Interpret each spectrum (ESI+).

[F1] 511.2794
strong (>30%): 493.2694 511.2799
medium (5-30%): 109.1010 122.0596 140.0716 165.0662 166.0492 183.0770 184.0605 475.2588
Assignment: Likely formula C29H38N2O6 ([M+H]+, ion C29H39N2O6+). Estimated probability 0.95. tR 522 s.
Assigned peaks: 511.2799 C29H39N2O6+ (precursor); 493.2694 C29H37N2O5+ (H2O lost); 475.2588 C29H35N2O4+ (2 H2O lost); 184.0605 C8H10NO4+; 183.0770 C8H11N2O3+; 166.0492 C8H8NO3+; 165.0662 C8H9N2O2+; 140.0716 C7H10NO2+; 122.0596 C7H8NO+; 109.1010 C8H13+

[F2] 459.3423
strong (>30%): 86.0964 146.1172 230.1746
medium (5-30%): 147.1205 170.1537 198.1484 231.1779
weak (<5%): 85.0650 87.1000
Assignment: Ion formula C24H47N2O6+; adduct and structure open. Likely class: Carboxylic acids and derivatives. Estimated probability 1.00. tR 516 s.
Assigned peaks: 230.1746 C12H24NO3+; 198.1484 C11H20NO2+; 170.1537 C10H20NO+; 146.1172 C7H16NO2+; 86.0964 C5H12N+; 85.0650 C5H9O+

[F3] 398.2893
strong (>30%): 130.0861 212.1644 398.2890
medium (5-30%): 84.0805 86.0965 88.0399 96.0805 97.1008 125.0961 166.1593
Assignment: Likely formula C22H39NO5 ([M+H]+, ion C22H40NO5+). Estimated probability 0.71. tR 515 s.
Assigned peaks: 398.2890 C22H40NO5+ (precursor); 212.1644 C12H22NO2+ (C10H18O3 lost); 166.1593 C11H20N+; 130.0861 C6H12NO2+; 125.0961 C8H13O+; 97.1008 C7H13+; 96.0805 C6H10N+; 88.0399 C3H6NO2+; 86.0965 C5H12N+; 84.0805 C5H10N+

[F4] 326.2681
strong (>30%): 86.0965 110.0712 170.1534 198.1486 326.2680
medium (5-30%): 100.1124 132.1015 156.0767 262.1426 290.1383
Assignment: Ion formula C19H36NO3+; adduct and structure open. Likely class: Carboxylic acids and derivatives. Estimated probability 0.97. tR 533 s.
Assigned peaks: 326.2680 C19H36NO3+ (precursor); 198.1486 C11H20NO2+ (C8H16O lost); 170.1534 C10H20NO+ (C9H16O2 lost); 132.1015 C6H14NO2+ (C13H22O lost); 100.1124 C6H14N+; 86.0965 C5H12N+

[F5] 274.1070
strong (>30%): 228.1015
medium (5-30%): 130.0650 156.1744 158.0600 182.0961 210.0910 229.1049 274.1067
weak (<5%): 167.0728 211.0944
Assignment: Ion formula C15H16NO4+; adduct and structure open. Estimated probability 0.94. tR 492 s.
Assigned peaks: 274.1067 C15H16NO4+ (precursor); 228.1015 C14H14NO2+ (CH2O2 lost); 210.0910 C14H12NO+ (CH2O2 + H2O lost); 182.0961 C13H12N+ (C2H4O4 lost); 158.0600 C10H8NO+ (C5H8O3 lost); 130.0650 C9H8N+ (C6H8O4 lost)

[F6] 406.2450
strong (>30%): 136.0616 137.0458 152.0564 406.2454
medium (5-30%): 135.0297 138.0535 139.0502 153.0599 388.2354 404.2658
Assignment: Likely formula C20H31N5O4 ([M+H]+, ion C20H32N5O4+). Estimated probability 0.92. tR 523 s.
Assigned peaks: 406.2454 C20H32N5O4+ (precursor); 388.2354 C20H30N5O3+ (H2O lost); 152.0564 C5H6N5O+; 137.0458 C5H5N4O+; 136.0616 C5H6N5+; 135.0297 C5H3N4O+
Ranked candidates for C20H31N5O4 [M+H]+: O=C(O)CCCCCCCCCCCCCC(=O)Nc1nc2[nH]cnc2c(=O)[nH]1 (in silico): 0.22; none of these: 0.78

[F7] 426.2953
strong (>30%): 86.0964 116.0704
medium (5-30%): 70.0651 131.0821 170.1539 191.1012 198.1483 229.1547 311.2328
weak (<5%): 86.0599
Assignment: Likely formula C22H39N3O5 ([M+H]+, ion C22H40N3O5+). Likely class: Carboxylic acids and derivatives. Estimated probability 0.97. tR 533 s.
Assigned peaks: 311.2328 C17H31N2O3+ (C5H9NO2 lost); 229.1547 C11H21N2O3+ (C11H19NO2 lost); 198.1483 C11H20NO2+; 170.1539 C10H20NO+; 131.0821 C5H11N2O2+; 116.0704 C5H10NO2+; 86.0964 C5H12N+; 86.0599 C4H8NO+; 70.0651 C4H8N+

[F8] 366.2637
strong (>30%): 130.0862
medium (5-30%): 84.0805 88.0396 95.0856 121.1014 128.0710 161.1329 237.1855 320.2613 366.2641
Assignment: Likely formula C21H35NO4 ([M+H]+, ion C21H36NO4+). Estimated probability 0.85. tR 500 s.
Assigned peaks: 366.2641 C21H36NO4+ (precursor); 237.1855 C15H25O2+ (C6H11NO2 lost); 161.1329 C12H17+; 130.0862 C6H12NO2+; 128.0710 C6H10NO2+; 121.1014 C9H13+; 95.0856 C7H11+; 88.0396 C3H6NO2+; 84.0805 C5H10N+

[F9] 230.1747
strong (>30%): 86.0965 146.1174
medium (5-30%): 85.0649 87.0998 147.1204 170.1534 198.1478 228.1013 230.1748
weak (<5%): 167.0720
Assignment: Likely formula C12H23NO3 ([M+H]+, ion C12H24NO3+). Likely class: Carboxylic acids and derivatives. Estimated probability 0.99. tR 491 s.
Assigned peaks: 230.1748 C12H24NO3+ (precursor); 170.1534 C10H20NO+ (C2H4O2 lost); 146.1174 C7H16NO2+ (C5H8O lost); 86.0965 C5H12N+ (C7H12O3 lost); 85.0649 C5H9O+ (C7H15NO2 lost)
Ranked candidates for C12H23NO3 [M+H]+: methyl 4-methyl-2-(pentanoylamino)pentanoate, CCCCC(=O)NC(CC(C)C)C(=O)OC: 0.10; none of these: 0.90

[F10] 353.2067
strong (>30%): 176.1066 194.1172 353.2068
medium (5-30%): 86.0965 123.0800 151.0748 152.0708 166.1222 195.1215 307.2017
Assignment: Likely formula C18H28N2O5 ([M+H]+, ion C18H29N2O5+). Likely class: Carboxylic acids and derivatives. Estimated probability 0.80. tR 499 s.
Assigned peaks: 353.2068 C18H29N2O5+ (precursor); 307.2017 C17H27N2O3+ (CH2O2 lost); 194.1172 C11H16NO2+ (C7H13NO3 lost); 176.1066 C11H14NO+ (C7H15NO4 lost); 166.1222 C10H16NO+ (C8H13NO4 lost); 152.0708 C8H10NO2+; 151.0748 C9H11O2+; 123.0800 C8H11O+; 86.0965 C5H12N+

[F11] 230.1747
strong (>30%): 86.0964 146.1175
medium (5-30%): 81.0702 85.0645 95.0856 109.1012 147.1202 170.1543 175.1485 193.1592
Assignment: Likely formula C12H23NO3 ([M+H]+, ion C12H24NO3+). Likely class: Carboxylic acids and derivatives. Estimated probability 0.96. tR 530 s.
Assigned peaks: 170.1543 C10H20NO+ (C2H4O2 lost); 146.1175 C7H16NO2+ (C5H8O lost); 109.1012 C8H13+ (C4H11NO3 lost); 95.0856 C7H11+ (C5H13NO3 lost); 86.0964 C5H12N+ (C7H12O3 lost); 85.0645 C5H9O+ (C7H15NO2 lost); 81.0702 C6H9+ (C6H15NO3 lost)

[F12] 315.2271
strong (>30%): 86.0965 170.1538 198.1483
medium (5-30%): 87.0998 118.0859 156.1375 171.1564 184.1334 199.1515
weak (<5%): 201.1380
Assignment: Likely formula C16H30N2O4 ([M+H]+, ion C16H31N2O4+). Estimated probability 1.00. tR 487 s.
Assigned peaks: 201.1380 C13H17N2+ (C3H14O4 lost); 198.1483 C11H20NO2+ (C5H11NO2 lost); 184.1334 C10H18NO2+ (C6H13NO2 lost); 170.1538 C10H20NO+ (C6H11NO3 lost); 156.1375 C9H18NO+ (C7H13NO3 lost); 118.0859 C5H12NO2+ (C11H19NO2 lost); 86.0965 C5H12N+

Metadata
Species: Pseudoalteromonas
Instrument: impact II
Study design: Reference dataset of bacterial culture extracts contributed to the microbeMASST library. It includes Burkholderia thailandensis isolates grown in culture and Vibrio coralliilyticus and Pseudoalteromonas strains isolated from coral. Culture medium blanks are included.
Extract: fresh (wet) material
Material: bacterial culture from coral isolate
Repository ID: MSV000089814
